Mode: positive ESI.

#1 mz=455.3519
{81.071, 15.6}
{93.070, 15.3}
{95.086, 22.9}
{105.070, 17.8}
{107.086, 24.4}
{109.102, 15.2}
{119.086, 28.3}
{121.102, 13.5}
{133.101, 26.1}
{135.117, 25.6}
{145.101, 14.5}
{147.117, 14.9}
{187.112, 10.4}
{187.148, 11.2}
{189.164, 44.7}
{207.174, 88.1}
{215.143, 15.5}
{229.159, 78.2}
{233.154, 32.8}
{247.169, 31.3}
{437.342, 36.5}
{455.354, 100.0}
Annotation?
Ion formula C30H47O3+; adduct and structure open. Class: Prenol lipids. Confidence 1.00. Collision energy 27.5.
Assigned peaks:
  81.071 C6H9+
  93.070 C7H9+
  95.086 C7H11+
  105.070 C8H9+
  107.086 C8H11+
  109.102 C8H13+
  119.086 C9H11+
  121.102 C9H13+
  133.101 C10H13+
  135.117 C10H15+
  145.101 C11H13+
  147.117 C11H15+
  187.112 C13H15O+
  187.148 C14H19+
  189.164 C14H21+
  207.174 C14H23O+
  215.143 C15H19O+
  229.159 C16H21O+
  233.154 C15H21O2+
  247.169 C16H23O2+
  437.342 C30H45O2+ loss of H2O
  455.354 precursor

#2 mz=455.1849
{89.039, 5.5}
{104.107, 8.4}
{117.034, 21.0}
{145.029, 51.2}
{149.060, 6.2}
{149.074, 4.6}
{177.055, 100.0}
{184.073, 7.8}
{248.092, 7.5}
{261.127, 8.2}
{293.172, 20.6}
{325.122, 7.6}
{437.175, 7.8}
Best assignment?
Ion C21H31N2O7S+, likely [M+H]+ of C21H30N2O7S; structure open. Confidence 0.94. Collision energy 27.5.
Assigned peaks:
  89.039 C7H5+
  104.107 C5H14NO+
  117.034 C8H5O+
  145.029 C9H5O2+
  149.060 C9H9O2+
  149.074 C5H13N2OS+
  177.055 C10H9O3+
  248.092 C13H14NO4+
  325.122 C15H21N2O4S+ loss of C6H10O3
  437.175 C21H29N2O6S+ loss of H2O
Possible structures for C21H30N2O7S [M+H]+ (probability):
  20% COc1cc(C=CC(=O)SCCNC(=O)CCNC(=O)C(O)C(C)(C)CO)ccc1O (in silico)
  80% not listed

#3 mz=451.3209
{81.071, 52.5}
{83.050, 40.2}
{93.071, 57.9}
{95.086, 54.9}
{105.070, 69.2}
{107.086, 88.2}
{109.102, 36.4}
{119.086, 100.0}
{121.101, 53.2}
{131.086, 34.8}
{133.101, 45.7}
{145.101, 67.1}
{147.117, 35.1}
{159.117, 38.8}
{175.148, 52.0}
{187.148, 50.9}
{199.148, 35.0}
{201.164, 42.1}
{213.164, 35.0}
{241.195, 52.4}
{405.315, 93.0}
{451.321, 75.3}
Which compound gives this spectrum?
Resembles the [M+H]+ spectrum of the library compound (CC1(C(=O)O)CCC2(C)CCC3(C)C(=C2C1)CC(=O)C1C2(C)CCC(=O)C(C)(C)C2CCC13C, m/z 469.3312); the precursor differs by -H2O. Ion formula C30H43O3+. Reads as water lost: an anhydro form, or an in-source dehydration ion of the same compound. The link is tentative. Collision energy 27.5.
Assigned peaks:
  81.071 C6H9+
  83.050 C5H7O+
  93.071 C7H9+
  95.086 C7H11+
  105.070 C8H9+
  107.086 C8H11+
  109.102 C8H13+
  119.086 C9H11+
  121.101 C9H13+
  131.086 C10H11+
  133.101 C10H13+
  145.101 C11H13+
  147.117 C11H15+
  159.117 C12H15+
  175.148 C13H19+
  187.148 C14H19+
  199.148 C15H19+
  405.315 C29H41O+ loss of CH2O2
  451.321 precursor

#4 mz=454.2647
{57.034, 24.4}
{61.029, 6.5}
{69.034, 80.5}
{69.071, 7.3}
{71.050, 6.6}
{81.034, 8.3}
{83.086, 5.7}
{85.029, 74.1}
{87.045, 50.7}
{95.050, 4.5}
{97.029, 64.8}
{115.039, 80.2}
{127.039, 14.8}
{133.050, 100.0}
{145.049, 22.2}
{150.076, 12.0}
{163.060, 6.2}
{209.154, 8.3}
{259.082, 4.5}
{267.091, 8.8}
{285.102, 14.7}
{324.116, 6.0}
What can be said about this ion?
Ion C20H40NO10+, likely [M+NH4]+ of C20H36O10; structure open. Class: Fatty Acyls. Confidence 0.95. Collision energy 27.5.
Assigned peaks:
  57.034 C3H5O+
  61.029 C2H5O2+
  69.034 C4H5O+
  69.071 C5H9+
  71.050 C4H7O+
  81.034 C5H5O+
  83.086 C6H11+
  85.029 C4H5O2+
  87.045 C4H7O2+
  95.050 C6H7O+
  97.029 C5H5O2+
  115.039 C5H7O3+
  127.039 C6H7O3+
  133.050 C5H9O4+
  145.049 C6H9O4+
  150.076 C5H12NO4+
  163.060 C6H11O5+
  209.154 C13H21O2+

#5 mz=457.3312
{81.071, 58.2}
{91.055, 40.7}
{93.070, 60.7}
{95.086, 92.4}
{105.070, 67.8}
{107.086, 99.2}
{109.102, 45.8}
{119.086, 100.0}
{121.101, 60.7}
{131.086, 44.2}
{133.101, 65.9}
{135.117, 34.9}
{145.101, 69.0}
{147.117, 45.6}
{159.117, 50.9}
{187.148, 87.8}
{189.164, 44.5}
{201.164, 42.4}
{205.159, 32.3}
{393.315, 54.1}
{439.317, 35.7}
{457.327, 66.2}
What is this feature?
Level 3: related to the [M+H-H2O]+ ion of Asiatic Acid, CC1CCC2(C(=O)O)CCC3(C)C(=CCC4C5(C)CC(O)C(O)C(C)(CO)C5CCC43C)C2C1C, with -CH2 (-14.0157 Da). That gives C29H45O4+. Collision energy 27.5.
Assigned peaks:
  81.071 C6H9+
  91.055 C7H7+
  93.070 C7H9+
  95.086 C7H11+
  105.070 C8H9+
  107.086 C8H11+
  109.102 C8H13+
  119.086 C9H11+
  121.101 C9H13+
  131.086 C10H11+
  133.101 C10H13+
  135.117 C10H15+
  145.101 C11H13+
  147.117 C11H15+
  159.117 C12H15+
  187.148 C14H19+
  189.164 C14H21+
  201.164 C15H21+
  205.159 C14H21O+
  393.315 C28H41O+ loss of CH2O2 + H2O
  457.327 precursor

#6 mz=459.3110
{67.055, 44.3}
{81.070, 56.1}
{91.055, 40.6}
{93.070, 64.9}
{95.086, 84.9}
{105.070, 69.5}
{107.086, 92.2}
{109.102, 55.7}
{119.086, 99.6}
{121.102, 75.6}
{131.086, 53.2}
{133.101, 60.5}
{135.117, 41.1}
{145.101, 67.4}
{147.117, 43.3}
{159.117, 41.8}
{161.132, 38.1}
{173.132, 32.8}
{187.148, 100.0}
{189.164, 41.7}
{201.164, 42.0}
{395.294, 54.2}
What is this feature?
Ion formula C28H43O5+; adduct and structure open. Confidence 0.99. Collision energy 27.5.
Assigned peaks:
  67.055 C5H7+
  81.070 C6H9+
  91.055 C7H7+
  93.070 C7H9+
  95.086 C7H11+
  105.070 C8H9+
  107.086 C8H11+
  109.102 C8H13+
  119.086 C9H11+
  121.102 C9H13+
  131.086 C10H11+
  133.101 C10H13+
  135.117 C10H15+
  145.101 C11H13+
  147.117 C11H15+
  159.117 C12H15+
  161.132 C12H17+
  173.132 C13H17+
  187.148 C14H19+
  189.164 C14H21+
  201.164 C15H21+
  395.294 C27H39O2+ loss of CH2O2 + H2O

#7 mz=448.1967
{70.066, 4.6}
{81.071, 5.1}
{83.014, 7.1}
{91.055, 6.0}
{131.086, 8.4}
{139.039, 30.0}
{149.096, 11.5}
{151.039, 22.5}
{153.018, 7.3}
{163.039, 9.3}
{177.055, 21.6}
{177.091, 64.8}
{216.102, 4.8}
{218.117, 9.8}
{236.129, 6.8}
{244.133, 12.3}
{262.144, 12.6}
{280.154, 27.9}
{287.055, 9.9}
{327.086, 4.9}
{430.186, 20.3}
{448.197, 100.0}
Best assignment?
Ion C23H30NO8+, likely [M+H]+ of C23H29NO8; structure open. Confidence 0.82. Collision energy 27.5.
Assigned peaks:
  70.066 C4H8N+
  81.071 C6H9+
  83.014 C4H3O2+
  91.055 C7H7+
  131.086 C10H11+
  139.039 C7H7O3+
  149.096 C10H13O+
  151.039 C8H7O3+
  153.018 C7H5O4+
  163.039 C9H7O3+
  177.055 C10H9O3+
  177.091 C11H13O2+
  216.102 C13H14NO2+
  218.117 C13H16NO2+
  236.129 C13H18NO3+
  244.133 C15H18NO2+
  262.144 C15H20NO3+ loss of C8H10O5
  280.154 C15H22NO4+ loss of C8H8O4
  287.055 C15H11O6+ loss of C8H19NO2
  430.186 C23H28NO7+ loss of H2O
  448.197 precursor

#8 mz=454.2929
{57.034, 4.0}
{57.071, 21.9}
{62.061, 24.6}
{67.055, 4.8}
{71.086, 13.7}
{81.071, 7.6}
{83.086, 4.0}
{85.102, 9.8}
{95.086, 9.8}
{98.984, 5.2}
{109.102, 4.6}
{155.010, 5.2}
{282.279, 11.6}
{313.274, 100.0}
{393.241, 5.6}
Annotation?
Fragments are those of a lysophosphatidylethanolamine. Mass fits LPE 16:0, C21H44NO7P, as [M+H]+. Collision energy 27.5.
Assigned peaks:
  57.034 C3H5O+
  57.071 C4H9+
  62.061 C2H8NO+
  67.055 C5H7+
  71.086 C5H11+
  81.071 C6H9+
  83.086 C6H11+
  85.102 C6H13+
  95.086 C7H11+
  98.984 H4O4P+
  109.102 C8H13+
  155.010 C3H8O5P+
  282.279 C18H36NO+ loss of C3H9O6P
  313.274 C19H37O3+ loss of C2H8NO4P
  393.241 C19H38O6P+ loss of C2H7NO

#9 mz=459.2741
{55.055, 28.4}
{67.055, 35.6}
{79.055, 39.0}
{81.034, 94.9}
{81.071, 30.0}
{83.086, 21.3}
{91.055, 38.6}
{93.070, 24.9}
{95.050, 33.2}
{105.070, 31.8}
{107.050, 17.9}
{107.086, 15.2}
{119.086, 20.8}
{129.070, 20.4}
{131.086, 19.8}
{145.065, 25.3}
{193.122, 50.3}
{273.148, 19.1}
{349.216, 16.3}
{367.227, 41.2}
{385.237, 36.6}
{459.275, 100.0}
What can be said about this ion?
Ion formula C27H39O6+; adduct and structure open. Confidence 0.96. Collision energy 27.5.
Assigned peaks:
  55.055 C4H7+
  67.055 C5H7+
  79.055 C6H7+
  81.034 C5H5O+
  81.071 C6H9+
  83.086 C6H11+
  91.055 C7H7+
  93.070 C7H9+
  95.050 C6H7O+
  105.070 C8H9+
  107.050 C7H7O+
  107.086 C8H11+
  119.086 C9H11+
  129.070 C10H9+
  131.086 C10H11+
  145.065 C10H9O+
  193.122 C12H17O2+
  273.148 C17H21O3+ loss of C10H18O3
  349.216 C24H29O2+ loss of C3H10O4
  367.227 C24H31O3+ loss of C3H8O3
  385.237 C24H33O4+ loss of C3H6O2
  459.275 precursor

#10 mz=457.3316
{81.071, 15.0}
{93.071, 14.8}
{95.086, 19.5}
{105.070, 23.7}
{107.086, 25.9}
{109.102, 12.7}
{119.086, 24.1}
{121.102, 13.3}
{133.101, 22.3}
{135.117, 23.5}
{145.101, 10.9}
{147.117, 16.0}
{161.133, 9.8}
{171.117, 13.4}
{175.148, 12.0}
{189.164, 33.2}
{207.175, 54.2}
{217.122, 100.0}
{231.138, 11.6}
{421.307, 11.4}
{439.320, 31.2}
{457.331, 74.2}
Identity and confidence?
Ion C29H45O4+, likely [M+H]+ of C29H44O4; structure open. Confidence 0.74. Collision energy 27.5.
Assigned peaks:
  81.071 C6H9+
  93.071 C7H9+
  95.086 C7H11+
  105.070 C8H9+
  107.086 C8H11+
  109.102 C8H13+
  119.086 C9H11+
  121.102 C9H13+
  133.101 C10H13+
  135.117 C10H15+
  145.101 C11H13+
  147.117 C11H15+
  161.133 C12H17+
  171.117 C13H15+
  175.148 C13H19+
  189.164 C14H21+
  207.175 C14H23O+
  217.122 C14H17O2+
  231.138 C15H19O2+
  457.331 precursor

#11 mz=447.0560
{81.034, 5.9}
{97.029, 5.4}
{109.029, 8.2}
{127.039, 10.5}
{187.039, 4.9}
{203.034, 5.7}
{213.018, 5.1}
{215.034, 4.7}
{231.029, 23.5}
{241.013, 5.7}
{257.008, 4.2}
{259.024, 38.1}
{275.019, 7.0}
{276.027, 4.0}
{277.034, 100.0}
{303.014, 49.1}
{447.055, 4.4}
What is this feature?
Ion formula C20H15O12+; adduct and structure open. Class: Tannins. Confidence 0.99. Collision energy 27.5.
Assigned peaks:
  81.034 C5H5O+
  97.029 C5H5O2+
  109.029 C6H5O2+
  127.039 C6H7O3+
  187.039 C11H7O3+
  203.034 C11H7O4+
  215.034 C12H7O4+
  231.029 C12H7O5+
  259.024 C13H7O6+ loss of C7H8O6
  275.019 C13H7O7+ loss of C7H8O5
  277.034 C13H9O7+ loss of C7H6O5
  447.055 precursor

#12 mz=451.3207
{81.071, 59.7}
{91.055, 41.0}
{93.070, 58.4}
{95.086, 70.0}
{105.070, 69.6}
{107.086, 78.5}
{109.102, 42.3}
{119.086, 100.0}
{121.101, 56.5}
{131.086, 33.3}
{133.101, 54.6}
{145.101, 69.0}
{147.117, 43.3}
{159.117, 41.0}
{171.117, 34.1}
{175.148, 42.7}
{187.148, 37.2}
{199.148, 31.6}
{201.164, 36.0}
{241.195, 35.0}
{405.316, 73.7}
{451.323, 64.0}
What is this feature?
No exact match. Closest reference: a known compound, CC1(C(=O)O)CCC2(C)CCC3(C)C(=C2C1)CC(=O)C1C2(C)CCC(=O)C(C)(C)C2CCC13C ([M+H]+ 469.3312), shifted by -18.0106 (-H2O). Ion formula C30H43O3+. Reads as water lost: an anhydro form, or an in-source dehydration ion of the same compound. The scaffold is a hypothesis. Collision energy 27.5.
Assigned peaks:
  81.071 C6H9+
  91.055 C7H7+
  93.070 C7H9+
  95.086 C7H11+
  105.070 C8H9+
  107.086 C8H11+
  109.102 C8H13+
  119.086 C9H11+
  121.101 C9H13+
  131.086 C10H11+
  133.101 C10H13+
  145.101 C11H13+
  147.117 C11H15+
  159.117 C12H15+
  171.117 C13H15+
  175.148 C13H19+
  187.148 C14H19+
  199.148 C15H19+
  405.316 C29H41O+ loss of CH2O2
  451.323 precursor

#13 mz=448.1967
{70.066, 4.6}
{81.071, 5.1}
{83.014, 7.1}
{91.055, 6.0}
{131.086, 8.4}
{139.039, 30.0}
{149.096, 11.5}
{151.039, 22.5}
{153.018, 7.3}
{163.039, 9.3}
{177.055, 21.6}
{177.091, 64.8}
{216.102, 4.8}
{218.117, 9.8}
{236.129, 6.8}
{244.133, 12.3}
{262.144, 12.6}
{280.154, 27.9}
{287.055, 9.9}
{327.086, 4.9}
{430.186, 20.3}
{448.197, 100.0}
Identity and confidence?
Ion C23H30NO8+, likely [M+H]+ of C23H29NO8; structure open. Confidence 0.82. Collision energy 27.5.
Assigned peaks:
  70.066 C4H8N+
  81.071 C6H9+
  83.014 C4H3O2+
  91.055 C7H7+
  131.086 C10H11+
  139.039 C7H7O3+
  149.096 C10H13O+
  151.039 C8H7O3+
  153.018 C7H5O4+
  163.039 C9H7O3+
  177.055 C10H9O3+
  177.091 C11H13O2+
  216.102 C13H14NO2+
  218.117 C13H16NO2+
  236.129 C13H18NO3+
  244.133 C15H18NO2+
  262.144 C15H20NO3+ loss of C8H10O5
  280.154 C15H22NO4+ loss of C8H8O4
  287.055 C15H11O6+ loss of C8H19NO2
  430.186 C23H28NO7+ loss of H2O
  448.197 precursor

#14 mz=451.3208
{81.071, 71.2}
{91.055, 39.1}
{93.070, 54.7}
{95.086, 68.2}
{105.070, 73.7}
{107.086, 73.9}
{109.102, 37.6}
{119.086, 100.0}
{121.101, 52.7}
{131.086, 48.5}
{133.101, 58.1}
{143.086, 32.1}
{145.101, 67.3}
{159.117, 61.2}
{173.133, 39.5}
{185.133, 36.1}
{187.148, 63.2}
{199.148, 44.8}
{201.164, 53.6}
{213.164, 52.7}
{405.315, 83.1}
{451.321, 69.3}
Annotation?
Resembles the [M+H-H2O]+ spectrum of enoxolone (CC1(C(=O)O)CCC2(C)CCC3(C)C(=CC(=O)C4C5(C)CCC(O)C(C)(C)C5CCC43C)C2C1, m/z 453.3363); the precursor differs by -H2. Ion formula C30H43O3+. The formula is firmer than the structure. Collision energy 27.5.
Assigned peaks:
  81.071 C6H9+
  91.055 C7H7+
  93.070 C7H9+
  95.086 C7H11+
  105.070 C8H9+
  107.086 C8H11+
  109.102 C8H13+
  119.086 C9H11+
  121.101 C9H13+
  131.086 C10H11+
  133.101 C10H13+
  143.086 C11H11+
  145.101 C11H13+
  159.117 C12H15+
  173.133 C13H17+
  185.133 C14H17+
  187.148 C14H19+
  199.148 C15H19+
  201.164 C15H21+
  405.315 C29H41O+ loss of CH2O2
  451.321 precursor

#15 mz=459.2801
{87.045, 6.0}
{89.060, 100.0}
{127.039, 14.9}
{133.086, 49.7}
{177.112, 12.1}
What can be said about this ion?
[M+H]+ of C20H42O11: decaethylene glycol, OCCOCCOCCOCCOCCOCCOCCOCCOCCOCCO. Class: Organooxygen compounds. Confidence 0.91. Collision energy 27.5.
Assigned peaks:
  87.045 C4H7O2+
  89.060 C4H9O2+ (*CCOCCO)
  127.039 C6H7O3+
  133.086 C6H13O3+ (*CCOCCOCCO)
  177.112 C8H17O4+ (*CCOCCOCCOCCO)
Possible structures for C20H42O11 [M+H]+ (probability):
  91% decaethylene glycol, OCCOCCOCCOCCOCCOCCOCCOCCOCCOCCO
  9% not listed

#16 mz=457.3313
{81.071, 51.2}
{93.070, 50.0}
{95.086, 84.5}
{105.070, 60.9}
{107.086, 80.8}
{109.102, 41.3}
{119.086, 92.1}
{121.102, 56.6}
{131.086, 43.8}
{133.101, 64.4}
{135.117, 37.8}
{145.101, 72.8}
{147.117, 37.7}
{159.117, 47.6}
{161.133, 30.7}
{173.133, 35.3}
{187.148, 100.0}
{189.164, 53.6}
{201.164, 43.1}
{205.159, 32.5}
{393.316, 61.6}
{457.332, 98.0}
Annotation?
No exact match. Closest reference: Asiatic Acid, CC1CCC2(C(=O)O)CCC3(C)C(=CCC4C5(C)CC(O)C(O)C(C)(CO)C5CCC43C)C2C1C ([M+H-H2O]+ 471.3469), shifted by -14.0157 (-CH2). That gives C29H45O4+. Collision energy 27.5.
Assigned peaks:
  81.071 C6H9+
  93.070 C7H9+
  95.086 C7H11+
  105.070 C8H9+
  107.086 C8H11+
  109.102 C8H13+
  119.086 C9H11+
  121.102 C9H13+
  131.086 C10H11+
  133.101 C10H13+
  135.117 C10H15+
  145.101 C11H13+
  147.117 C11H15+
  159.117 C12H15+
  161.133 C12H17+
  173.133 C13H17+
  187.148 C14H19+
  189.164 C14H21+
  201.164 C15H21+
  205.159 C14H21O+
  393.316 C28H41O+ loss of CH2O2 + H2O
  457.332 precursor

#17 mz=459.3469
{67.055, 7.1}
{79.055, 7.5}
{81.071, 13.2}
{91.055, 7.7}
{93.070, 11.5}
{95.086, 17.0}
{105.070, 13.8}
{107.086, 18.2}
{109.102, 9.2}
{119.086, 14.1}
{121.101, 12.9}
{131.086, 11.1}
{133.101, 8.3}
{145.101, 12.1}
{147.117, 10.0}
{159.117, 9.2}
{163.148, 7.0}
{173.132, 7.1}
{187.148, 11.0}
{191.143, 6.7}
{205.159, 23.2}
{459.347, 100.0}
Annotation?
Level 4: C29H46O4 | [M+H]+. Collision energy 27.5.
Assigned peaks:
  67.055 C5H7+
  79.055 C6H7+
  81.071 C6H9+
  91.055 C7H7+
  93.070 C7H9+
  95.086 C7H11+
  105.070 C8H9+
  107.086 C8H11+
  109.102 C8H13+
  119.086 C9H11+
  121.101 C9H13+
  131.086 C10H11+
  133.101 C10H13+
  145.101 C11H13+
  147.117 C11H15+
  159.117 C12H15+
  163.148 C12H19+
  173.132 C13H17+
  187.148 C14H19+
  191.143 C13H19O+
  205.159 C14H21O+
  459.347 precursor

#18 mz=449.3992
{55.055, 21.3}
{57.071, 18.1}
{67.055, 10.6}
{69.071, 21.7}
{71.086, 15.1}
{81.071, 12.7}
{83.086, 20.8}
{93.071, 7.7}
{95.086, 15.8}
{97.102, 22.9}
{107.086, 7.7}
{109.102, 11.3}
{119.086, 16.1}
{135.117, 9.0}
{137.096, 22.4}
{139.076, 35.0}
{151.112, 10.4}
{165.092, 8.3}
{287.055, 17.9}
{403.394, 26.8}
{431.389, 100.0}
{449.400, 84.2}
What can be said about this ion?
Ion formula C29H53O3+; adduct and structure open. Confidence 0.91. Collision energy 27.5.
Assigned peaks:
  55.055 C4H7+
  57.071 C4H9+
  67.055 C5H7+
  69.071 C5H9+
  71.086 C5H11+
  81.071 C6H9+
  83.086 C6H11+
  93.071 C7H9+
  95.086 C7H11+
  97.102 C7H13+
  107.086 C8H11+
  109.102 C8H13+
  119.086 C9H11+
  135.117 C10H15+
  137.096 C9H13O+
  139.076 C8H11O2+
  151.112 C10H15O+
  165.092 C10H13O2+
  403.394 C28H51O+ loss of CH2O2
  431.389 C29H51O2+ loss of H2O
  449.400 precursor

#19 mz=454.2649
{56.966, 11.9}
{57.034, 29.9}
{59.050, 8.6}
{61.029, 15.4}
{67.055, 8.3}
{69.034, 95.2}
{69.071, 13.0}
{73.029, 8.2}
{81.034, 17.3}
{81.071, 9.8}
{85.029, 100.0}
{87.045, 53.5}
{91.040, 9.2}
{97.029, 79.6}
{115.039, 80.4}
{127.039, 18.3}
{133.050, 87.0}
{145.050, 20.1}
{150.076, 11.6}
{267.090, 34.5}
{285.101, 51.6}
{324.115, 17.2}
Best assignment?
Ion C20H40NO10+, likely [M+NH4]+ of C20H36O10; structure open. Class: Fatty Acyls. Confidence 0.91. Collision energy 27.5.
Assigned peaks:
  57.034 C3H5O+
  59.050 C3H7O+
  61.029 C2H5O2+
  67.055 C5H7+
  69.034 C4H5O+
  69.071 C5H9+
  73.029 C3H5O2+
  81.034 C5H5O+
  81.071 C6H9+
  85.029 C4H5O2+
  87.045 C4H7O2+
  91.040 C3H7O3+
  97.029 C5H5O2+
  115.039 C5H7O3+
  127.039 C6H7O3+
  133.050 C5H9O4+
  145.050 C6H9O4+
  150.076 C5H12NO4+

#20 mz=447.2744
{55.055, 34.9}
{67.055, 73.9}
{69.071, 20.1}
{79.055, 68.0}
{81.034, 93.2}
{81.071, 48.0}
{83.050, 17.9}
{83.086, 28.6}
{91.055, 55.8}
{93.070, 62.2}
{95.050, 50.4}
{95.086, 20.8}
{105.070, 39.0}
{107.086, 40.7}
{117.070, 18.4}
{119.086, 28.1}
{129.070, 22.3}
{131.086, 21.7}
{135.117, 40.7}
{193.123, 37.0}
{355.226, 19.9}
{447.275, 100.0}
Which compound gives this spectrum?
Ion formula C26H39O6+; adduct and structure open. Confidence 0.99. Collision energy 27.5.
Assigned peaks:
  55.055 C4H7+
  67.055 C5H7+
  69.071 C5H9+
  79.055 C6H7+
  81.034 C5H5O+
  81.071 C6H9+
  83.050 C5H7O+
  83.086 C6H11+
  91.055 C7H7+
  93.070 C7H9+
  95.050 C6H7O+
  95.086 C7H11+
  105.070 C8H9+
  107.086 C8H11+
  117.070 C9H9+
  119.086 C9H11+
  129.070 C10H9+
  131.086 C10H11+
  135.117 C10H15+
  193.123 C12H17O2+
  447.275 precursor

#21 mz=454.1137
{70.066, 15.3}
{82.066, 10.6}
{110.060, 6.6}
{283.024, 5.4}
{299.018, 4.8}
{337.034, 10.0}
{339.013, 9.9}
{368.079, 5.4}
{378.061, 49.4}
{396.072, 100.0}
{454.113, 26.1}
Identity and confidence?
Formula only (level 4): C23H19NO9, [M+H]+. Collision energy 27.5.
Assigned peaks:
  70.066 C4H8N+
  82.066 C5H8N+
  110.060 C6H8NO+
  378.061 C20H12NO7+ loss of C3H8O2
  396.072 C20H14NO8+ loss of C3H6O
  454.113 precursor

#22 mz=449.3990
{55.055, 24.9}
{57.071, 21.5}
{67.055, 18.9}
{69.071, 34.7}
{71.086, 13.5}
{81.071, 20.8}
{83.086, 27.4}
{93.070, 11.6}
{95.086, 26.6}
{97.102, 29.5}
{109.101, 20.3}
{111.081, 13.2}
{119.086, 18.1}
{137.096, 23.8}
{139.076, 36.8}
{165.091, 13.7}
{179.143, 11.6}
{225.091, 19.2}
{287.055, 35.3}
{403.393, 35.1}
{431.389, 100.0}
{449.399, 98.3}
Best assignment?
Ion formula C29H53O3+; adduct and structure open. Confidence 0.91. Collision energy 27.5.
Assigned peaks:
  55.055 C4H7+
  57.071 C4H9+
  67.055 C5H7+
  69.071 C5H9+
  71.086 C5H11+
  81.071 C6H9+
  83.086 C6H11+
  93.070 C7H9+
  95.086 C7H11+
  97.102 C7H13+
  109.101 C8H13+
  111.081 C7H11O+
  119.086 C9H11+
  137.096 C9H13O+
  139.076 C8H11O2+
  165.091 C10H13O2+
  179.143 C12H19O+
  403.393 C28H51O+ loss of CH2O2
  431.389 C29H51O2+ loss of H2O
  449.399 precursor

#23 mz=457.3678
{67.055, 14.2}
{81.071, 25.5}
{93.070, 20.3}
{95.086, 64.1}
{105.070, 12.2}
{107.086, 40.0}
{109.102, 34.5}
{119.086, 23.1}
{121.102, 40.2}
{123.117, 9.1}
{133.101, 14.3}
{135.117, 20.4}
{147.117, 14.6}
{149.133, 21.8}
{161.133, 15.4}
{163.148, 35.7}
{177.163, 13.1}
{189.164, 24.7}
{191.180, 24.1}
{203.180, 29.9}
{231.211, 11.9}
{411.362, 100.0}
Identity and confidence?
Ion C30H49O3+, likely [M+H]+ of C30H48O3; structure open. Class: Prenol lipids. Confidence 0.96. Collision energy 27.5.
Assigned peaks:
  67.055 C5H7+
  81.071 C6H9+
  93.070 C7H9+
  95.086 C7H11+
  105.070 C8H9+
  107.086 C8H11+
  109.102 C8H13+
  119.086 C9H11+
  121.102 C9H13+
  123.117 C9H15+
  133.101 C10H13+
  135.117 C10H15+
  147.117 C11H15+
  149.133 C11H17+
  161.133 C12H17+
  163.148 C12H19+
  177.163 C13H21+
  189.164 C14H21+
  191.180 C14H23+
  203.180 C15H23+
  231.211 C17H27+
  411.362 C29H47O+ loss of CH2O2
Possible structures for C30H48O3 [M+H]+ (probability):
  30% Oleanolic acid, CC1(C)CCC2(C(=O)O)CCC3(C)C(=CCC4C5(C)CCC(O)C(C)(C)C5CCC43C)C2C1
  15% Ursolic acid, CC1CCC2(C(=O)O)CCC3(C)C(=CCC4C5(C)CCC(O)C(C)(C)C5CCC43C)C2C1C
  8% CC(C)=C1CCC2(C(=O)O)CCC3(C)C(CCC4C5(C)CCC(O)C(C)(C)C5CCC43C)C12
  4% 28-oxoallobetulin, CC1(C)CCC23CCC4(C)C(CCC5C6(C)CCC(O)C(C)(C)C6CCC54C)C2C1OC3=O
  3% Maprounic acid, CC1(C)CCC2(C(=O)O)CC=C3C(C)(CCC4C3(C)CCC3C(C)(C)C(O)CCC43C)C2C1
  40% not listed

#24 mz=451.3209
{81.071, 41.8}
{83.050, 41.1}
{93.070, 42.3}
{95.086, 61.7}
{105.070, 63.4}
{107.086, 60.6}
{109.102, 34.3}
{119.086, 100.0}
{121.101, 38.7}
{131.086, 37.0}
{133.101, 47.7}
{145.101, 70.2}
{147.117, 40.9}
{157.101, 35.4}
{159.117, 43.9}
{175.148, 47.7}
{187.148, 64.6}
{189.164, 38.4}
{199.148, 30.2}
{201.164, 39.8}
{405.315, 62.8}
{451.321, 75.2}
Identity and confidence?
Ion formula C30H43O3+; adduct and structure open. Confidence 1.00. Collision energy 27.5.
Assigned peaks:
  81.071 C6H9+
  83.050 C5H7O+
  93.070 C7H9+
  95.086 C7H11+
  105.070 C8H9+
  107.086 C8H11+
  109.102 C8H13+
  119.086 C9H11+
  121.101 C9H13+
  131.086 C10H11+
  133.101 C10H13+
  145.101 C11H13+
  147.117 C11H15+
  157.101 C12H13+
  159.117 C12H15+
  175.148 C13H19+
  187.148 C14H19+
  189.164 C14H21+
  199.148 C15H19+
  201.164 C15H21+
  405.315 C29H41O+ loss of CH2O2
  451.321 precursor

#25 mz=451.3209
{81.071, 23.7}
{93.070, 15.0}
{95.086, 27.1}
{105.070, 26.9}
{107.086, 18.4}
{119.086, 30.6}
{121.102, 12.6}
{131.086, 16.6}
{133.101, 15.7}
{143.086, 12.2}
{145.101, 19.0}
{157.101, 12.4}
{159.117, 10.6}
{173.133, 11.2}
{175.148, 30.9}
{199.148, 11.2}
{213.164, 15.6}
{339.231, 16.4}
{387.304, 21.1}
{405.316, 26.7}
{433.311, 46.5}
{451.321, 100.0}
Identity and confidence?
Ion formula C30H43O3+; adduct and structure open. Confidence 1.00. Collision energy 27.5.
Assigned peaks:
  81.071 C6H9+
  93.070 C7H9+
  95.086 C7H11+
  105.070 C8H9+
  107.086 C8H11+
  119.086 C9H11+
  121.102 C9H13+
  131.086 C10H11+
  133.101 C10H13+
  143.086 C11H11+
  145.101 C11H13+
  157.101 C12H13+
  159.117 C12H15+
  173.133 C13H17+
  175.148 C13H19+
  199.148 C15H19+
  213.164 C16H21+
  339.231 C23H31O2+ loss of C7H12O
  387.304 C29H39+ loss of CH2O2 + H2O
  405.316 C29H41O+ loss of CH2O2
  433.311 C30H41O2+ loss of H2O
  451.321 precursor

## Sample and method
Source given for the study: Punica granatum
Instrument: Q Exactive
Dataset: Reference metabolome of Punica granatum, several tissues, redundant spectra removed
